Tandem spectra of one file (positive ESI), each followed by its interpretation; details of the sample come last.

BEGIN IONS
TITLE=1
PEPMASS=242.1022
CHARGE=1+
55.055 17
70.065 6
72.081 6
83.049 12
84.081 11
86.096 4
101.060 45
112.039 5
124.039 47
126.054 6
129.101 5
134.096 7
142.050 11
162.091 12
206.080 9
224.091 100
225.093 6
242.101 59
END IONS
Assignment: Assigned ions: 224.091 C11H14NO4+, 124.039 C6H6NO2+, 101.060 C5H9O2+. Likely formula C11H15NO5 ([M+H]+, ion C11H16NO5+). Estimated probability 0.95. Observed at 0.4 min.

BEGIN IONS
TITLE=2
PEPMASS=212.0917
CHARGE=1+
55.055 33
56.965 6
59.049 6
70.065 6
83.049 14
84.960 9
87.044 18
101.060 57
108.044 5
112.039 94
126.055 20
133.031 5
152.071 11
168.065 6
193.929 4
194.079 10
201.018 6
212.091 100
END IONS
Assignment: Peaks explained: 112.039 C5H6NO2+, 101.060 C5H9O2+. Likely formula C10H13NO4 ([M+H]+, ion C10H14NO4+). Estimated probability 0.84. Observed at 0.4 min.

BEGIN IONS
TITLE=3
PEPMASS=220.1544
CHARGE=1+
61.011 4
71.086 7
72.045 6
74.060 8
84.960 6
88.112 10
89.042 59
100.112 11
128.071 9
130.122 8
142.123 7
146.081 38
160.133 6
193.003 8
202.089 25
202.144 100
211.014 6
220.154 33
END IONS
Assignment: Peaks explained: 202.144 C10H20NO3+, 146.081 C6H12NO3+, 130.122 C7H16NO+, 100.112 C6H14N+, 88.112 C5H14N+, 74.060 C3H8NO+. Likely formula C10H21NO4 ([M+H]+, ion C10H22NO4+). Estimated probability 0.91. Observed at 0.4 min.

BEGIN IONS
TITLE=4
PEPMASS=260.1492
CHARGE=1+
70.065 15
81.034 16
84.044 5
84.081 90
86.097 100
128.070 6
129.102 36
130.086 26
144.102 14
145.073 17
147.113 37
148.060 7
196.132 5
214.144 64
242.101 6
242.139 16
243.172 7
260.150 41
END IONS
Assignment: Main product ions: 214.144 C11H20NO3+, 86.097 C5H12N+, 84.081 C5H10N+. Ion formula probably C12H22NO5+. Estimated probability 0.74. Observed at 0.4 min.

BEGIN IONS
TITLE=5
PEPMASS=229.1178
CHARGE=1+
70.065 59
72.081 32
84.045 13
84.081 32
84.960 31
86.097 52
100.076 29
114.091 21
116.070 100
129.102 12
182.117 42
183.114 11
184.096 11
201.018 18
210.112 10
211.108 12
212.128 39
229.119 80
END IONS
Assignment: Main product ions: 116.070 C5H10NO2+, 100.076 C5H10NO+, 86.097 C5H12N+, 84.081 C5H10N+, 72.081 C4H10N+, 70.065 C4H8N+. Likely formula C10H16N2O4 ([M+H]+, ion C10H17N2O4+). Class: Carboxylic acids and derivatives. Estimated probability 0.94. Observed at 0.5 min.

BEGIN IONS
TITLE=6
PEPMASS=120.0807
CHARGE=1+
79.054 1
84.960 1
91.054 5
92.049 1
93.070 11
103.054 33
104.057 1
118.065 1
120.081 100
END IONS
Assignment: Fragments: 103.054 C8H7+, 93.070 C7H9+, 91.054 C7H7+. The ion is C8H10N+. Estimated probability 1.00. Observed at 0.5 min.

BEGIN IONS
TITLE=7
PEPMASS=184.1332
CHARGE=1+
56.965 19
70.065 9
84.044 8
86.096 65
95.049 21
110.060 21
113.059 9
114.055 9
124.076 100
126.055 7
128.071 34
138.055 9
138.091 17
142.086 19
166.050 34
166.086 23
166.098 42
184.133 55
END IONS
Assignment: Assigned ions: 142.086 C7H12NO2+, 128.071 C6H10NO2+, 124.076 C7H10NO+, 110.060 C6H8NO+, 95.049 C6H7O+, 86.096 C5H12N+. The ion is C10H18NO2+. Estimated probability 0.99. Observed at 0.5 min.

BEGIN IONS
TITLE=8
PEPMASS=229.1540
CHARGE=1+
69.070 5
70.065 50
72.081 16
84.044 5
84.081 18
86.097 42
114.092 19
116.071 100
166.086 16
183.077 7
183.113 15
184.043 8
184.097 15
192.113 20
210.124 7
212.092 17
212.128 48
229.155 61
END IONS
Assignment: Assigned ions: 116.071 C5H10NO2+, 70.065 C4H8N+. Likely formula C11H20N2O3 ([M+H]+, ion C11H21N2O3+). Class: Carboxylic acids and derivatives. Estimated probability 0.98. Observed at 0.5 min.
Possible structures for C11H20N2O3 [M+H]+ (probability): 1-(6-aminohexanoyl)pyrrolidine-2-carboxylic acid, NCCCCCC(=O)N1CCCC1C(=O)O (in silico): 0.19; not listed: 0.81

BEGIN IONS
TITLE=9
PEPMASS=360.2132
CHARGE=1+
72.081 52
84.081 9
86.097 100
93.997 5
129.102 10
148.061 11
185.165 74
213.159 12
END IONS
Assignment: Main product ions: 213.159 C11H21N2O2+, 185.165 C10H21N2O+, 86.097 C5H12N+, 72.081 C4H10N+. Likely formula C16H29N3O6 ([M+H]+, ion C16H30N3O6+). Class: Polypeptides. Estimated probability 0.97. Observed at 0.6 min.
Possible structures for C16H29N3O6 [M+H]+ (probability): Ile-Val-Glu, CCC(C)C(N)C(=O)NC(C(=O)NC(CCC(=O)O)C(=O)O)C(C)C: 0.48; Leu-Val-Glu, CC(C)CC(N)C(=O)NC(C(=O)NC(CCC(=O)O)C(=O)O)C(C)C: 0.06; Val-Ile-Glu, CCC(C)C(NC(=O)C(N)C(C)C)C(=O)NC(CCC(=O)O)C(=O)O: 0.04; not listed: 0.42

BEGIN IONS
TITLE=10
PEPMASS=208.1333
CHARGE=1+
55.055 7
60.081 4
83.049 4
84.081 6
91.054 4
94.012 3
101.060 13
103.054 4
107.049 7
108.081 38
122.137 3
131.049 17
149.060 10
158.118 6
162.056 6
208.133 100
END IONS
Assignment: Main product ions: 131.049 C9H7O+, 108.081 C7H10N+. The ion is C12H18NO2+. Estimated probability 1.00. Observed at 0.6 min.

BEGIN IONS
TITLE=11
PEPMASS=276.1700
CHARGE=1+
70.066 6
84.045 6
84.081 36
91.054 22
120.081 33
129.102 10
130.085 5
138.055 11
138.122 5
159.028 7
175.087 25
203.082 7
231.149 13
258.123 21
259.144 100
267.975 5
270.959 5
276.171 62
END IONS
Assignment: Main product ions: 259.144 C15H19N2O2+, 120.081 C8H10N+, 84.081 C5H10N+. The ion is C15H22N3O2+. Class: Carboxylic acids and derivatives. Estimated probability 1.00. Observed at 0.6 min.
Possible structures for C15H21N3O2 [M+H]+ (probability): 3-(4-aminobutyl)-6-benzylpiperazine-2,5-dione, NCCCCC1NC(=O)C(Cc2ccccc2)NC1=O: 0.41; not listed: 0.59

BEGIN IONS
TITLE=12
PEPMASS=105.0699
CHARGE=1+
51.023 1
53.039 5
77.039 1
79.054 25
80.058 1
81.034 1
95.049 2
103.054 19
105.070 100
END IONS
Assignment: Main product ions: 79.054 C6H7+, 53.039 C4H5+. The ion is C8H9+. Estimated probability 1.00. Observed at 0.6 min.

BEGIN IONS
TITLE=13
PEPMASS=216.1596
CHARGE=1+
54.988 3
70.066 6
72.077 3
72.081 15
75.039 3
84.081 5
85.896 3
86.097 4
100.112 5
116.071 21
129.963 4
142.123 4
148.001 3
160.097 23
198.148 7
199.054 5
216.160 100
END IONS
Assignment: Fragment formulas: 160.097 C7H14NO3+, 116.071 C5H10NO2+. The ion is C11H22NO3+. Estimated probability 0.91. Observed at 0.6 min.

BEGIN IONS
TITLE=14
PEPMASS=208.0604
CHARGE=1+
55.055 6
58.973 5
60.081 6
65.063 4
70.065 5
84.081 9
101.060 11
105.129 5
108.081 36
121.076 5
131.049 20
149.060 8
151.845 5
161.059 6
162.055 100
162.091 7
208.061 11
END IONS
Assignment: Peaks explained: 162.055 C9H8NO2+, 149.060 C9H9O2+, 131.049 C9H7O+, 108.081 C7H10N+. Likely formula C10H9NO4 ([M+H]+, ion C10H10NO4+). Estimated probability 0.90. Observed at 0.7 min.

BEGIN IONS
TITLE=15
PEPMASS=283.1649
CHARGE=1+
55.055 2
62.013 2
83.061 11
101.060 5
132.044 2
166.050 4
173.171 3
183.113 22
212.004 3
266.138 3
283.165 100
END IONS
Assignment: Fragments: 183.113 C9H15N2O2+, 166.050 C8H8NO3+, 101.060 C5H9O2+, 83.061 C4H7N2+. Ion formula probably C14H23N2O4+. Estimated probability 0.62. Observed at 1.1 min.
Possible structures for C14H23N2O4 [M]+ (probability): Cc1n(CCCCC(=O)O)cc[n+]1CCCCC(=O)O (in silico): 0.16; not listed: 0.84

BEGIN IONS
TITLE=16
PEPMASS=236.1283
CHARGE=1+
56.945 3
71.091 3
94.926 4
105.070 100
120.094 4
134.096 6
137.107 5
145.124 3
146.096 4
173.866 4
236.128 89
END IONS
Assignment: Fragments: 146.096 C10H12N+, 134.096 C9H12N+, 105.070 C8H9+. The ion is C13H18NO3+. Estimated probability 0.99. Observed at 1.1 min.

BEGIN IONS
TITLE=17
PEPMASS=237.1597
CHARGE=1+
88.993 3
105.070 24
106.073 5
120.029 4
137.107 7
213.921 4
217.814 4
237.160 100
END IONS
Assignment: Peaks explained: 137.107 C8H13N2+, 105.070 C8H9+. The ion is C13H21N2O2+. Estimated probability 0.95. Observed at 1.2 min.

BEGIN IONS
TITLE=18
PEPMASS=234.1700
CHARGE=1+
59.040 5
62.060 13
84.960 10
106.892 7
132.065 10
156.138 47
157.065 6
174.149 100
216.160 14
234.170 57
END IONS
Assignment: Fragments: 216.160 C11H22NO3+, 174.149 C9H20NO2+, 156.138 C9H18NO+. Likely formula C11H23NO4 ([M+H]+, ion C11H24NO4+). Estimated probability 0.98. Observed at 1.9 min.
Possible structures for C11H23NO4 [M+H]+ (probability): CCCCCC(O)C(CC(=O)O)NCCO (in silico): 0.10; not listed: 0.90

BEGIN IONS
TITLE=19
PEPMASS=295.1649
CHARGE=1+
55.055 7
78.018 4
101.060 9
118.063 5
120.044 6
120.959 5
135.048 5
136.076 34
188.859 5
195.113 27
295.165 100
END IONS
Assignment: Assigned ions: 195.113 C10H15N2O2+, 136.076 C8H10NO+, 101.060 C5H9O2+. The ion is C15H23N2O4+. Estimated probability 0.99. Observed at 2.0 min.

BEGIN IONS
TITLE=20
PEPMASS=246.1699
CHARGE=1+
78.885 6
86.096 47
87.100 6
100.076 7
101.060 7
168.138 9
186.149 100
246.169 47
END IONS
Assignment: Main product ions: 186.149 C10H20NO2+, 168.138 C10H18NO+, 101.060 C5H9O2+, 86.096 C5H12N+. The ion is C12H24NO4+. Class: Carboxylic acids and derivatives. Estimated probability 1.00. Observed at 2.0 min.

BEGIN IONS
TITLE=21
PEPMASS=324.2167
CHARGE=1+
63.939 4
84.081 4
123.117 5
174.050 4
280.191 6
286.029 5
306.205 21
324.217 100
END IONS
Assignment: Assigned ions: 306.205 C18H28NO3+, 280.191 C16H26NO3+, 123.117 C9H15+. Ion formula probably C18H30NO4+. Estimated probability 0.86. Observed at 2.1 min.
Possible structures for C18H29NO4 [M+H]+ (probability): CCC(O)c1ccc(OCC(O)CN2CCCCC2)c(OC)c1: 0.22; not listed: 0.78

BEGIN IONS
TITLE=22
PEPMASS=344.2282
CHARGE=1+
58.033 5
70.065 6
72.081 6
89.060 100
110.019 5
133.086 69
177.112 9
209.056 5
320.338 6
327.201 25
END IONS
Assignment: Assigned ions: 133.086 C6H13O3+, 89.060 C4H9O2+. Best structure, with high confidence: heptaethylene glycol, OCCOCCOCCOCCOCCOCCOCCO (C14H30O8, [M+NH4]+). Class: Organooxygen compounds. Estimated probability 0.94. Observed at 2.2 min.
Possible structures for C14H30O8 [M+NH4]+ (probability): heptaethylene glycol, OCCOCCOCCOCCOCCOCCOCCO: 0.94; not listed: 0.06

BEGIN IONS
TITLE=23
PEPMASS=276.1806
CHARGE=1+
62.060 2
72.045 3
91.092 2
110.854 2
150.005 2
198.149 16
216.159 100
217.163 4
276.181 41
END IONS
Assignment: Assigned ions: 216.159 C11H22NO3+, 198.149 C11H20NO2+. Likely formula C13H25NO5 ([M+H]+, ion C13H26NO5+). Estimated probability 0.96. Observed at 2.2 min.

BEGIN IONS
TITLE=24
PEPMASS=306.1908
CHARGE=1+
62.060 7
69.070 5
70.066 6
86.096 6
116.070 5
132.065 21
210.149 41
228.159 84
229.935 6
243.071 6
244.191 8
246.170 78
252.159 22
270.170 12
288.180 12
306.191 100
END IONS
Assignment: Peaks explained: 270.170 C14H24NO4+, 252.159 C14H22NO3+, 246.170 C12H24NO4+, 228.159 C12H22NO3+, 210.149 C12H20NO2+, 132.065 C5H10NO3+. Likely formula C14H27NO6 ([M+H]+, ion C14H28NO6+). Estimated probability 0.98. Observed at 2.3 min.

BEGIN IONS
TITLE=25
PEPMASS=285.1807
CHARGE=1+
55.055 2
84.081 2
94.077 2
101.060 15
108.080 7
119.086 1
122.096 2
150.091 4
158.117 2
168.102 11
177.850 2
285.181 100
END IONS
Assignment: Main product ions: 168.102 C9H14NO2+, 101.060 C5H9O2+. Ion formula probably C14H25N2O4+. Estimated probability 0.58. Observed at 2.3 min.
Possible structures for C14H24N2O4 [M+H]+ (probability): O=C(O)CCCCN=CCCC=NCCCCC(=O)O (in silico): 0.13; not listed: 0.87

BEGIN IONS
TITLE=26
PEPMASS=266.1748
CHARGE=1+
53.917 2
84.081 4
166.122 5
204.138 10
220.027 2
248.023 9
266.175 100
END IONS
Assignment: Fragment formulas: 204.138 C13H18NO+, 166.122 C10H16NO+, 84.081 C5H10N+. The ion is C15H24NO3+. Estimated probability 1.00. Observed at 2.3 min.

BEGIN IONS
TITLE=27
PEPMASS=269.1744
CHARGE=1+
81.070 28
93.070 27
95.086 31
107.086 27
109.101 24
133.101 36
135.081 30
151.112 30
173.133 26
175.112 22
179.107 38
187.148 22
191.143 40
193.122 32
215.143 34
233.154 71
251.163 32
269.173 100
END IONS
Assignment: Peaks explained: 233.154 C15H21O2+, 191.143 C13H19O+. Likely formula C15H24O4 ([M+H]+, ion C15H25O4+). Estimated probability 0.88. Observed at 2.3 min.
Possible structures for C15H24O4 [M+H]+ (probability): Deoxydihydro-artemisinin, CC1CCC2C(C)C(O)OC3OC4(C)CCC1C32O4: 0.07; CC1CCC2C(C)COC3OC4(C)CCC1C32OO4: 0.03; not listed: 0.90

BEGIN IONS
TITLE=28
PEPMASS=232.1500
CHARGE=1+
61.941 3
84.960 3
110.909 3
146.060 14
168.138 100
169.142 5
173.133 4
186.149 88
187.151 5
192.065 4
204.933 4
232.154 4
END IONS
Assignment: Unknown. Observed at 2.3 min.

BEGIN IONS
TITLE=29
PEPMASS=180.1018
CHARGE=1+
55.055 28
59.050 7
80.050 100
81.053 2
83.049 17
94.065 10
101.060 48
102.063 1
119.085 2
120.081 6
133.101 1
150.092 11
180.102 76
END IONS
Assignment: Fragments: 101.060 C5H9O2+, 83.049 C5H7O+, 80.050 C5H6N+, 55.055 C4H7+. The ion is C10H14NO2+. Estimated probability 1.00. Observed at 2.4 min.
Possible structures for C10H14NO2 [M]+ (probability): carboxybutylpyridinium, O=C(O)CCCC[n+]1ccccc1: 0.29; not listed: 0.71

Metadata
Organism or sample type: Mus musculus
Acquired on: Q Exactive
Material: stool
Sleep: ad libitum
Treatment: MV
Latitude and longitude as deposited: 42.06 N, 87.67 W
Method: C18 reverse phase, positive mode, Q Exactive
Time: surgery
Strain: C57BL/6N
Extract: methanol-water (1:1)
Project: ONR Primary - Stool
